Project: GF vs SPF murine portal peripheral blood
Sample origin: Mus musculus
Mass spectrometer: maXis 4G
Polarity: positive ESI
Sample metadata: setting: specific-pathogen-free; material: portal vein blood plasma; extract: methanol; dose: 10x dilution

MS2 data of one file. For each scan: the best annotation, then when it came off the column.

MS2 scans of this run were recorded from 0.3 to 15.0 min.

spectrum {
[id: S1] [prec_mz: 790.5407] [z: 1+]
80.026 / 5, 125.000 / 7 = C2H6O4P+, 127.009 / 5, 139.149 / 4 = C10H19+,
161.060 / 5 = C10H9O2+, 184.075 / 100 = C5H15NO4P+, 185.081 / 18, 186.078 / 4,
276.848 / 5, 285.263 / 5, 307.850 / 6, 325.165 / 6,
326.701 / 6, 354.286 / 4, 371.802 / 6, 398.755 / 6,
419.228 / 5, 419.411 / 6, 475.023 / 4, 475.835 / 5,
567.491 / 5, 584.251 / 4, 641.870 / 5, 649.519 / 28,
650.533 / 19 = C39H73NO4P+, 700.201 / 5, 701.915 / 6, 744.986 / 4,
745.418 / 4, 777.353 / 5, 786.527 / 8, 786.589 / 28,
787.599 / 23, 787.641 / 8, 788.608 / 6, 790.542 / 6 = C45H77NO8P+ precursor
}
The ion is C45H77NO8P+. Class: Glycerophospholipids. Retention 9.6 min.

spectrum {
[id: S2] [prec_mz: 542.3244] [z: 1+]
86.098 / 4, 104.108 / 29 = C5H14NO+, 125.002 / 6 = C2H6O4P+, 166.064 / 1,
184.074 / 58 = C5H15NO4P+, 185.078 / 3, 258.108 / 1, 498.484 / 2,
507.494 / 3, 524.310 / 5, 525.316 / 2, 542.325 / 100 = C28H49NO7P+ precursor
}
Fragments are those of a lysophosphatidylcholine. Mass fits LPC 20:5, C28H48NO7P, as [M+H]+. Retention 7.8 min.

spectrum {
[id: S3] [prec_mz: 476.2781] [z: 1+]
97.065 / 11 = C6H9O+, 123.083 / 11, 153.128 / 14 = C10H17O+, 161.999 / 11,
195.139 / 13 = C12H19O2+, 201.164 / 14, 205.161 / 13 = C14H21O+, 242.826 / 13,
256.948 / 16, 258.043 / 15, 264.889 / 16, 271.014 / 14,
287.999 / 13, 302.933 / 13, 303.121 / 14, 304.263 / 13,
317.143 / 16 = C14H24NO5P+•, 334.168 / 12, 335.262 / 100 = C21H35O3+, 336.259 / 15,
337.261 / 14, 342.820 / 16, 347.378 / 15, 354.964 / 14,
367.915 / 13, 371.977 / 12, 373.012 / 13, 391.043 / 13,
392.140 / 18, 397.843 / 14, 404.873 / 21, 406.987 / 13,
420.457 / 14, 426.172 / 14, 447.242 / 16 = C21H38NO7P+•, 458.263 / 11
}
lysophosphatidylethanolamine; LPE 18:3; C23H42NO7P; [M+H]+. Retention 7.7 min.

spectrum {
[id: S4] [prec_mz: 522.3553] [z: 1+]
125.002 / 6 = C2H6O4P+, 184.075 / 100 = C5H15NO4P+, 185.078 / 6, 522.356 / 33 = C26H53NO7P+ precursor
}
The ion is C26H53NO7P+. Class: Glycerophospholipids. Retention 8.5 min.

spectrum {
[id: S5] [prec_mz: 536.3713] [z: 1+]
86.098 / 14, 87.103 / 6, 89.061 / 7, 104.107 / 55 = C5H14NO+,
125.001 / 12 = C2H6O4P+, 126.005 / 6, 149.138 / 7, 150.105 / 6,
172.872 / 7, 180.079 / 9 = C6H15NO3P+, 184.074 / 100 = C5H15NO4P+, 205.150 / 8,
209.010 / 6, 215.043 / 9, 225.016 / 8, 225.181 / 7,
257.010 / 6, 273.986 / 7, 280.930 / 9, 290.799 / 6,
294.052 / 9, 321.027 / 7, 334.806 / 6, 351.863 / 10,
353.927 / 7, 369.144 / 6, 370.784 / 8, 371.087 / 8,
377.332 / 9, 394.301 / 6, 407.202 / 6, 429.785 / 7,
468.270 / 8, 476.996 / 7, 503.301 / 6, 536.369 / 100 = C27H55NO7P+ precursor
}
[M+H]+ of LPC 19:1, C27H54NO7P (rule-based lipid annotation). Retention 9.0 min.

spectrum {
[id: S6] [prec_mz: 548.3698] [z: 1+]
103.077 / 5, 104.109 / 21 = C5H14NO+, 121.101 / 4, 125.005 / 11,
125.960 / 4, 133.970 / 4, 157.027 / 6 = C3H10O5P+, 165.129 / 5 = C11H17O+,
166.070 / 8, 179.124 / 4, 183.894 / 5, 184.074 / 89 = C5H15NO4P+,
185.073 / 6, 198.987 / 4, 213.978 / 5, 299.924 / 5,
314.946 / 4, 333.277 / 8, 378.222 / 4, 407.320 / 5 = C25H43O4+,
412.931 / 4, 419.153 / 4, 443.081 / 5, 459.876 / 4,
487.282 / 7, 493.212 / 4, 494.723 / 4, 495.565 / 5,
505.293 / 5, 509.993 / 5, 514.694 / 4, 517.267 / 5,
530.325 / 5, 530.352 / 9, 540.512 / 5, 548.373 / 100 = C28H55NO7P+ precursor
}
LPC 20:2, C28H54NO7P, [M+H]+; lysophosphatidylcholine by its class-specific fragments. Retention 8.9 min.

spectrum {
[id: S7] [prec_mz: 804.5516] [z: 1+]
79.056 / 2, 86.098 / 7 = C5H12N+, 110.954 / 3, 125.001 / 5 = C2H6O4P+,
146.981 / 6, 166.069 / 2, 175.041 / 2, 184.075 / 100 = C5H15NO4P+,
184.118 / 3, 185.078 / 5, 213.000 / 3, 268.835 / 2,
327.166 / 3, 343.225 / 2, 359.889 / 3, 361.116 / 2,
392.215 / 2, 398.185 / 3, 427.297 / 2, 444.281 / 2,
529.793 / 2, 563.318 / 2, 569.669 / 3, 589.124 / 3,
599.862 / 2, 737.935 / 3, 772.878 / 2, 800.579 / 2,
804.544 / 8
}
[M+H]+ of PC 38:7, C46H78NO8P. Retention 9.6 min.
